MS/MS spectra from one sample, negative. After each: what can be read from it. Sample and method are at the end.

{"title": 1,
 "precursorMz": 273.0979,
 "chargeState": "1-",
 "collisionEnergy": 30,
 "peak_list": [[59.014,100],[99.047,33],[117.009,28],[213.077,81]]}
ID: Composition C12H17O7-; not identified further. Estimated probability 0.98. Eluted at 1188 s.
Peaks:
- 59.014 C2H3O2-
- 213.077 C10H13O5- (C2H4O2 lost)

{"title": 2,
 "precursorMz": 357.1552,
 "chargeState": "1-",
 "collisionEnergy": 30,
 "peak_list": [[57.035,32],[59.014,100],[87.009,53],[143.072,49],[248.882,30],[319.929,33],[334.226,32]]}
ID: Composition C17H25O8-; not identified further. Estimated probability 0.96. Eluted at 1188 s.
Peaks:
- 57.035 C3H5O-
- 59.014 C2H3O2-
- 87.009 C3H3O3-
- 143.072 C7H11O3-

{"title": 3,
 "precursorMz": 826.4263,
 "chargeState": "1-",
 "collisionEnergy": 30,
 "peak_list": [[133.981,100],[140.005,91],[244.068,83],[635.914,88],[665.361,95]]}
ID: Unknown. Eluted at 1188 s.

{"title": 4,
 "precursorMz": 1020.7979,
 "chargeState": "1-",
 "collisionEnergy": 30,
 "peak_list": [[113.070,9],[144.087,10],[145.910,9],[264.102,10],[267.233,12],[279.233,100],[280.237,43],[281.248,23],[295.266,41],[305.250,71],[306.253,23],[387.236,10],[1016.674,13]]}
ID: Not annotated. Eluted at 1188 s.

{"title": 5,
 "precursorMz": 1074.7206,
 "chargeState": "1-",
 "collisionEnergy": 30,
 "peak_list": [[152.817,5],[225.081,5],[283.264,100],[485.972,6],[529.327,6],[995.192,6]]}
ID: Unassigned. Eluted at 1188 s.

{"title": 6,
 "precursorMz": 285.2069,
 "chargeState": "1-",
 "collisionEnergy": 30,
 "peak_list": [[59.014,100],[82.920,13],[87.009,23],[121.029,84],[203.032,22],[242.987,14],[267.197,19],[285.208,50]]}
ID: Composition C16H29O4-; not identified further. Estimated probability 1.00. Eluted at 1188 s.
Peaks:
- 59.014 C2H3O2-
- 87.009 C3H3O3- (C13H26O lost)
- 121.029 C7H5O2- (C9H24O2 lost)
- 267.197 C16H27O3- (H2O lost)
- 285.208 precursor

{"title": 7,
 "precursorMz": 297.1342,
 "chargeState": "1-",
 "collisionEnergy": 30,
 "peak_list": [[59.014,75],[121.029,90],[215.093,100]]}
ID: Composition C15H21O6-; not identified further. Estimated probability 0.96. Eluted at 1188 s.
Peaks:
- 59.014 C2H3O2-
- 121.029 C7H5O2- (C8H16O4 lost)
- 215.093 C10H15O5- (C5H6O lost)

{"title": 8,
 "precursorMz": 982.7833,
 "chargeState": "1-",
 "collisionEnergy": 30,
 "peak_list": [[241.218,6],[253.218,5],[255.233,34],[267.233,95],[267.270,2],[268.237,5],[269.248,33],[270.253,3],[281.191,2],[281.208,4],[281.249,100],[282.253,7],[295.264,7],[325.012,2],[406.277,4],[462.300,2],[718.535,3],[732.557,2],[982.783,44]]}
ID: No confident match or formula. Eluted at 1189 s.

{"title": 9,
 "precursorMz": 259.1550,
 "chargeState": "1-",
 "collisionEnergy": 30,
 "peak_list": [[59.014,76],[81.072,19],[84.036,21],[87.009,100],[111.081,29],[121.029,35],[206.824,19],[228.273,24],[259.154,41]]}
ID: Composition C13H23O5-; not identified further. Estimated probability 1.00. Eluted at 1189 s.
Peaks:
- 59.014 C2H3O2-
- 87.009 C3H3O3- (C10H20O2 lost)
- 111.081 C7H11O- (C6H12O4 lost)
- 121.029 C7H5O2- (C6H18O3 lost)
- 259.154 precursor

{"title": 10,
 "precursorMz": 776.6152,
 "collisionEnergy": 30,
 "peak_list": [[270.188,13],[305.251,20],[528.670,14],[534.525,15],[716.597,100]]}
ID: Unknown. Eluted at 1190 s.

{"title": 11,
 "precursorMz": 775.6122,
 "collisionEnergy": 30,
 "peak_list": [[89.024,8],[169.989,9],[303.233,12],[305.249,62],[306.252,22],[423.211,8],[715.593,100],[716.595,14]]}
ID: Unknown. Eluted at 1191 s.

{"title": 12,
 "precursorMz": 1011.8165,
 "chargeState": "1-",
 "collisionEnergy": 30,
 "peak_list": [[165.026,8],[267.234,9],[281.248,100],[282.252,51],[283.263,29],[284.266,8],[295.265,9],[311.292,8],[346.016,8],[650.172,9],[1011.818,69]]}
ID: No confident match or formula. Eluted at 1191 s.

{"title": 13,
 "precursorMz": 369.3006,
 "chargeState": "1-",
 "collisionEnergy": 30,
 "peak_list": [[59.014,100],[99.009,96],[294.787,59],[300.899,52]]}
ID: Composition C22H41O4-; not identified further. Estimated probability 0.98. Eluted at 1191 s.
Peaks:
- 59.014 C2H3O2-
- 99.009 C4H3O3-

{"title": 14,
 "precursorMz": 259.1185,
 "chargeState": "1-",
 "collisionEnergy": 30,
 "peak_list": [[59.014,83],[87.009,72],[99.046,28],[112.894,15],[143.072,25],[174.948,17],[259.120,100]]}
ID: Composition C12H19O6-; not identified further. Estimated probability 1.00. Eluted at 1192 s.
Peaks:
- 59.014 C2H3O2-
- 87.009 C3H3O3- (C9H16O3 lost)
- 99.046 C5H7O2- (C7H12O4 lost)
- 143.072 C7H11O3- (C5H8O3 lost)
- 259.120 precursor

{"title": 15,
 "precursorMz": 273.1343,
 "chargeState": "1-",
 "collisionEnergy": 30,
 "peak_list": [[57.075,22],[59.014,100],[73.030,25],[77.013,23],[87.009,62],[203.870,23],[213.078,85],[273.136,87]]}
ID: Composition C13H21O6-; not identified further. Estimated probability 0.99. Eluted at 1192 s.
Peaks:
- 59.014 C2H3O2-
- 73.030 C3H5O2-
- 87.009 C3H3O3- (C10H18O3 lost)
- 213.078 C10H13O5- (C3H8O lost)
- 273.136 precursor

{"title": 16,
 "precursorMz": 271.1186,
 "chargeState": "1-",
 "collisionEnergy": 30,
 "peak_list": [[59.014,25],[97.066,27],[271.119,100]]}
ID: Composition C13H19O6-; not identified further. This ion alone may not settle the call. Estimated probability 0.94. Eluted at 1192 s.
Peaks:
- 59.014 C2H3O2-
- 97.066 C6H9O- (C7H10O5 lost)
- 271.119 precursor

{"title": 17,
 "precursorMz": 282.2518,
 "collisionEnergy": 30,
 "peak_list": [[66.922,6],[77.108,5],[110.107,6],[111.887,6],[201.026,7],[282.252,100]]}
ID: Unassigned. Eluted at 1192 s.

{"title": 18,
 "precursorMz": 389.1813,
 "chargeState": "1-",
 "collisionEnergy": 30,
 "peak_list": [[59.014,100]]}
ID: Composition C18H29O9-; not identified further. Estimated probability 0.91. Eluted at 1192 s.
Peaks:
- 59.014 C2H3O2-

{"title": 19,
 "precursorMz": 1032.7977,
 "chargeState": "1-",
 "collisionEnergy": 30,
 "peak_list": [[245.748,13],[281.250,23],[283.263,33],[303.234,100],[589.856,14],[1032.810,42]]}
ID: No confident match or formula. Eluted at 1193 s.

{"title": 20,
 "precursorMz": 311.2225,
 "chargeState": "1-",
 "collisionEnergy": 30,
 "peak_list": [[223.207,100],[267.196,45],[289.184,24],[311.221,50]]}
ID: Composition C18H31O4-; not identified further. Estimated probability 0.98. Eluted at 1193 s.
Peaks:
- 223.207 C15H27O- (C3H4O3 lost)
- 267.196 C16H27O3- (C2H4O lost)
- 311.221 precursor

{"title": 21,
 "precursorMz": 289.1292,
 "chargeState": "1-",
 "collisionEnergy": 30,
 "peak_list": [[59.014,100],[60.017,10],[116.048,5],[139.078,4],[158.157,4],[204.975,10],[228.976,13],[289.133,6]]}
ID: Composition C13H21O7-; not identified further. This ion alone may not settle the call. Estimated probability 0.94. Eluted at 1193 s.
Peaks:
- 59.014 C2H3O2-
- 289.133 precursor

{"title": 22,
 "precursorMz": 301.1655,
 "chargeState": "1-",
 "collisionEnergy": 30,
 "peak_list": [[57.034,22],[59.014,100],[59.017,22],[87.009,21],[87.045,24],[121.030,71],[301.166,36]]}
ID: Composition C15H25O6-; not identified further. Estimated probability 0.99. Eluted at 1194 s.
Peaks:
- 57.034 C3H5O-
- 59.014 C2H3O2-
- 87.009 C3H3O3-
- 87.045 C4H7O2-
- 121.030 C7H5O2- (C8H20O4 lost)
- 301.166 precursor

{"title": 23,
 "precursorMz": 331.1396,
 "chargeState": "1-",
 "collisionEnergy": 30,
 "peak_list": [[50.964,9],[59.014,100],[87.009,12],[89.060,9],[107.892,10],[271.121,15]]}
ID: Composition C15H23O8-; not identified further. Estimated probability 0.99. Eluted at 1195 s.
Peaks:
- 59.014 C2H3O2-
- 87.009 C3H3O3-
- 89.060 C4H9O2-

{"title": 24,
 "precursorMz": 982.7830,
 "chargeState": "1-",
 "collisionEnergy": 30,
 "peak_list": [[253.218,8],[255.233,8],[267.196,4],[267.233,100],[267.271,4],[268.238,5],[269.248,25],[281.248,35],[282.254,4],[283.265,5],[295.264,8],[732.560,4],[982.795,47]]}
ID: No annotation. Eluted at 1195 s.

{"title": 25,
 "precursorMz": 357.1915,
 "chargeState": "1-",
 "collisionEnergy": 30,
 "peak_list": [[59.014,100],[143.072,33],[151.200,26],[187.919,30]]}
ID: Composition C18H29O7-; not identified further. Estimated probability 0.93. Eluted at 1195 s.
Peaks:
- 59.014 C2H3O2-
- 143.072 C7H11O3-

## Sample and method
Organism or sample type: Caenorhabditis elegans
Acquired on: Thermo Orbitrap ID-X Tribrid
Study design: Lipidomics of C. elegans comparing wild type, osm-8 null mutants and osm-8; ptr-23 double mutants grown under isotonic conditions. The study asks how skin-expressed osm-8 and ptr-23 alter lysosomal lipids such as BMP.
Run details: time: day 1 adult; genotype: osm-8(dr170) ptr-23(dr180) double mutant; medium: NGM plates with OP50, 51 mM NaCl; method: negative mode lipidomics, C18; material: whole worms (day 1 adults)
Project: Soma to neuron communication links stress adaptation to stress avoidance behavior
